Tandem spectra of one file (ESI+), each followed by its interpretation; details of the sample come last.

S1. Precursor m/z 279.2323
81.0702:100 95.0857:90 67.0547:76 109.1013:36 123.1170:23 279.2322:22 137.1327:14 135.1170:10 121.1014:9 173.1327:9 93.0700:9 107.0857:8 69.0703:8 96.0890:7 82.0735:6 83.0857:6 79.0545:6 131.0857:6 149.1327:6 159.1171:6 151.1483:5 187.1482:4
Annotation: Composition C18H31O2+; not identified further. RT 3.9 min.
Assigned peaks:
279.2322: precursor
151.1483: C11H19+
149.1327: C11H17+
137.1327: C10H17+
135.1170: C10H15+
131.0857: C10H11+
123.1170: C9H15+
109.1013: C8H13+
107.0857: C8H11+
95.0857: C7H11+
93.0700: C7H9+
83.0857: C6H11+
81.0702: C6H9+
79.0545: C6H7+
69.0703: C5H9+
67.0547: C5H7+

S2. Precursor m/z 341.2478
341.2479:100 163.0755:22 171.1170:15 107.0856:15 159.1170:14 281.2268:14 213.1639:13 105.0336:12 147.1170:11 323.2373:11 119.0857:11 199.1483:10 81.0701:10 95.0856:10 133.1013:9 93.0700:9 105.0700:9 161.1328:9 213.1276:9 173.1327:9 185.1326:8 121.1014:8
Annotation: Composition C23H33O2+; not identified further. Likely class: Steroids and steroid derivatives. RT 3.8 min.
Assigned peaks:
341.2479: precursor
323.2373: C23H31O+ loss of H2O
281.2268: C21H29+ loss of C2H4O2
213.1639: C16H21+
213.1276: C15H17O+
199.1483: C15H19+
185.1326: C14H17+
173.1327: C13H17+
171.1170: C13H15+
163.0755: C10H11O2+
161.1328: C12H17+
159.1170: C12H15+
147.1170: C11H15+
133.1013: C10H13+
119.0857: C9H11+
107.0856: C8H11+
105.0700: C8H9+
105.0336: C7H5O+
95.0856: C7H11+
93.0700: C7H9+
81.0701: C6H9+

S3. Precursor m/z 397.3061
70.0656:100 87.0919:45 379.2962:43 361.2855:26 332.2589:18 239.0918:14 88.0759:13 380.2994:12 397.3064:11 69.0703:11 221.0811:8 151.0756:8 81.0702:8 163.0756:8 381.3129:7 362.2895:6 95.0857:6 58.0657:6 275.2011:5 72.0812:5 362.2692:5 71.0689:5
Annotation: Tentative composition C22H41N2O4+. RT 3.9 min.
Assigned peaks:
397.3064: precursor
379.2962: C22H39N2O3+ loss of H2O
362.2692: C22H36NO3+ loss of H2O + NH3
361.2855: C22H37N2O2+ loss of 2 H2O
332.2589: C21H34NO2+ loss of CH7NO2
163.0756: C10H11O2+
151.0756: C9H11O2+
95.0857: C7H11+
88.0759: C4H10NO+
87.0919: C4H11N2+
81.0702: C6H9+
72.0812: C4H10N+
70.0656: C4H8N+
69.0703: C5H9+
58.0657: C3H8N+

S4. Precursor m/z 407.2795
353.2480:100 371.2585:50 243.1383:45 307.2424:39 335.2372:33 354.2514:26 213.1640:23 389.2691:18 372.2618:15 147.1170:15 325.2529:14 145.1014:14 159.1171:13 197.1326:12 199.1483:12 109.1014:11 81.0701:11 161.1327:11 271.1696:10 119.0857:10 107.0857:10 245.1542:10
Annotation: [M+H]+, C24H38O5, CC(CCC(=O)O)C1CCC2C3C(O)CC4CC(O)CCC4(C)C3CC(=O)C12C, 3-alpha-7-beta-12-keto [level 2]. RT 3.9 min.
Assigned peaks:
389.2691: C24H37O4+ loss of H2O
371.2585: C24H35O3+ loss of 2 H2O
353.2480: C24H33O2+ loss of 3 H2O
335.2372: C24H31O+ loss of H8O4
325.2529: C23H33O+ loss of CH6O4
307.2424: C23H31+
245.1542: C16H21O2+
213.1640: C16H21+
199.1483: C15H19+
197.1326: C15H17+
161.1327: C12H17+
159.1171: C12H15+
147.1170: C11H15+
145.1014: C11H13+
119.0857: C9H11+
109.1014: C8H13+
107.0857: C8H11+
81.0701: C6H9+

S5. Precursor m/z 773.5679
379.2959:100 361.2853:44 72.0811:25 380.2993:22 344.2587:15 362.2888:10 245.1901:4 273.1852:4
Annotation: Unknown. RT 3.8 min.

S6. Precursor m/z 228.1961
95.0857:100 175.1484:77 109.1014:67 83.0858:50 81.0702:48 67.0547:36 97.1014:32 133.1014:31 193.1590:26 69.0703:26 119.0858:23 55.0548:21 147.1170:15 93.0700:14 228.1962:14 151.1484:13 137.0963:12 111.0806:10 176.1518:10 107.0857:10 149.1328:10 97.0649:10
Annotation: Composition C13H26NO2+; not identified further. Likely class: Fatty Acyls. RT 4.0 min.
Assigned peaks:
228.1962: precursor
193.1590: C13H21O+ loss of H2O + NH3
175.1484: C13H19+ loss of 2 H2O + NH3
151.1484: C11H19+ loss of C2H7NO2
149.1328: C11H17+ loss of C2H9NO2
147.1170: C11H15+ loss of C2H11NO2
133.1014: C10H13+ loss of C3H13NO2
119.0858: C9H11+
111.0806: C7H11O+
109.1014: C8H13+
107.0857: C8H11+
97.1014: C7H13+
97.0649: C6H9O+
95.0857: C7H11+
93.0700: C7H9+
83.0858: C6H11+
81.0702: C6H9+
69.0703: C5H9+
67.0547: C5H7+
55.0548: C4H7+

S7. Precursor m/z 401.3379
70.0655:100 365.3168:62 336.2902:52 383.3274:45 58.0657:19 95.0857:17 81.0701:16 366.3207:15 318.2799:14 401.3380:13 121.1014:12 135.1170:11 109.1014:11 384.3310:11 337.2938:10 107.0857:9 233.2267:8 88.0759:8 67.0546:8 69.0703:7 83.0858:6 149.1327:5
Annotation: C22H45N2O4+; most likely C22H44N2O4 as [M+H]+. No structure assigned. RT 4.0 min.
Assigned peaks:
401.3380: precursor
383.3274: C22H43N2O3+ loss of H2O
365.3168: C22H41N2O2+ loss of 2 H2O
336.2902: C21H38NO2+ loss of CH7NO2
318.2799: C21H36NO+ loss of CH9NO3
149.1327: C11H17+
135.1170: C10H15+
109.1014: C8H13+
107.0857: C8H11+
95.0857: C7H11+
88.0759: C4H10NO+
83.0858: C6H11+
81.0701: C6H9+
70.0655: C4H8N+
69.0703: C5H9+
67.0546: C5H7+
58.0657: C3H8N+

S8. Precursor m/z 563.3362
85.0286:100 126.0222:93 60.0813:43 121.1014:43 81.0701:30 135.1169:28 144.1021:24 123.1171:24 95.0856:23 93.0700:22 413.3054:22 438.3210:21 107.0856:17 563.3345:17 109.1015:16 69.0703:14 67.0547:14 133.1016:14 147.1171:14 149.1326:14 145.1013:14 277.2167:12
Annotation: C27H51N2O8S+; most likely C27H50N2O8S as [M+H]+. No structure assigned. RT 3.8 min.
Assigned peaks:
563.3345: precursor
438.3210: C25H44NO5+
277.2167: C18H29O2+
149.1326: C11H17+
147.1171: C11H15+
145.1013: C11H13+
144.1021: C7H14NO2+
135.1169: C10H15+
133.1016: C10H13+
126.0222: C2H8NO3S+
123.1171: C9H15+
109.1015: C8H13+
107.0856: C8H11+
95.0856: C7H11+
93.0700: C7H9+
85.0286: C4H5O2+
81.0701: C6H9+
69.0703: C5H9+
67.0547: C5H7+
60.0813: C3H10N+
Possible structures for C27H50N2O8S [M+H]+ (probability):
C[N+](C)(C)CC(CC(=O)[O-])OC(=O)CCCCCCCC=CCCCCCCCC(=O)NCCS(=O)(=O)O (in silico): 19%
not listed: 81%

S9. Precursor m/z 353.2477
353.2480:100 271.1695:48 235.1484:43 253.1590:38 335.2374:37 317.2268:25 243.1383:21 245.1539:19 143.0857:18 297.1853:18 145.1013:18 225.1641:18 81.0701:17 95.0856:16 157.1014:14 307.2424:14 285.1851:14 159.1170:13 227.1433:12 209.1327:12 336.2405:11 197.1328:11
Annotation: Composition C24H33O2+; not identified further. Likely class: Steroids and steroid derivatives. RT 3.9 min.
Assigned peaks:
353.2480: precursor
335.2374: C24H31O+ loss of H2O
317.2268: C24H29+ loss of 2 H2O
307.2424: C23H31+ loss of CH2O2
297.1853: C20H25O2+ loss of C4H8
285.1851: C19H25O2+ loss of C5H8
271.1695: C18H23O2+ loss of C6H10
253.1590: C18H21O+
245.1539: C16H21O2+
243.1383: C16H19O2+
235.1484: C18H19+
227.1433: C16H19O+
225.1641: C17H21+
209.1327: C16H17+
197.1328: C15H17+
159.1170: C12H15+
157.1014: C12H13+
145.1013: C11H13+
143.0857: C11H11+
95.0856: C7H11+
81.0701: C6H9+

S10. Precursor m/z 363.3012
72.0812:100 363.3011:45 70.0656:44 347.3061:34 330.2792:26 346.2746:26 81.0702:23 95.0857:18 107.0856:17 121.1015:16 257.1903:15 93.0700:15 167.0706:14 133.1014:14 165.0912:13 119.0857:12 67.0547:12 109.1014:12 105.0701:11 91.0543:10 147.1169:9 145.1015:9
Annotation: Tentative composition C22H39N2O2+. Another ion of the same compound would help confirm this. RT 3.9 min.
Assigned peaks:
363.3011: precursor
346.2746: C22H36NO2+ loss of NH3
165.0912: C10H13O2+
147.1169: C11H15+
145.1015: C11H13+
133.1014: C10H13+
119.0857: C9H11+
109.1014: C8H13+
107.0856: C8H11+
105.0701: C8H9+
95.0857: C7H11+
93.0700: C7H9+
91.0543: C7H7+
81.0702: C6H9+
72.0812: C4H10N+
70.0656: C4H8N+
67.0547: C5H7+

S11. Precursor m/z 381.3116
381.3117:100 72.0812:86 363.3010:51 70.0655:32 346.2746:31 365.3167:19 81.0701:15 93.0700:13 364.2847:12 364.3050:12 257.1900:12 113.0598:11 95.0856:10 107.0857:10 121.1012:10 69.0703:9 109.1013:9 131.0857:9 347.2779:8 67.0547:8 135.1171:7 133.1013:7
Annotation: Composition C22H41N2O3+; not identified further. RT 3.9 min.
Assigned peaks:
381.3117: precursor
364.2847: C22H38NO3+ loss of NH3
363.3010: C22H39N2O2+ loss of H2O
346.2746: C22H36NO2+ loss of H2O + NH3
135.1171: C10H15+
133.1013: C10H13+
131.0857: C10H11+
113.0598: C6H9O2+
109.1013: C8H13+
107.0857: C8H11+
95.0856: C7H11+
93.0700: C7H9+
81.0701: C6H9+
72.0812: C4H10N+
70.0655: C4H8N+
69.0703: C5H9+
67.0547: C5H7+

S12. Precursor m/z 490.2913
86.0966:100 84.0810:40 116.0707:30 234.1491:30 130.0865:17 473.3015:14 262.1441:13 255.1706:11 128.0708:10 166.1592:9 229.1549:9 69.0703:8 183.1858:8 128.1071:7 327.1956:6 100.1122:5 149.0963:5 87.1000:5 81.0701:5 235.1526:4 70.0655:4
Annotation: C26H40N3O6+; most likely C26H39N3O6 as [M+H]+. No structure assigned. Likely class: Carboxylic acids and derivatives. RT 3.8 min.
Assigned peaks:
327.1956: C21H27O3+
262.1441: C15H20NO3+
255.1706: C13H23N2O3+
234.1491: C14H20NO2+
229.1549: C11H21N2O3+
183.1858: C11H23N2+
166.1592: C11H20N+
149.0963: C10H13O+
130.0865: C6H12NO2+
128.1071: C7H14NO+
128.0708: C6H10NO2+
116.0707: C5H10NO2+
100.1122: C6H14N+
86.0966: C5H12N+
84.0810: C5H10N+
81.0701: C6H9+
70.0655: C4H8N+
69.0703: C5H9+

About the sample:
Organism: Mus musculus
Mass spectrometer: Q Exactive
Preparation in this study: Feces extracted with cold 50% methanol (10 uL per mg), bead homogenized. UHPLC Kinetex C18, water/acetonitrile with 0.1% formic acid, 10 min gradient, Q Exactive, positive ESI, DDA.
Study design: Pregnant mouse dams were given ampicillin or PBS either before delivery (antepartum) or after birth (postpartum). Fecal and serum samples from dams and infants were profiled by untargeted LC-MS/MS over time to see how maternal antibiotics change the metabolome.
Method: C18 positive mode DDA Q Exactive
Material: feces
Project: Maternal Infant Mouse Antibiotics
Tags: antibiotics, milk
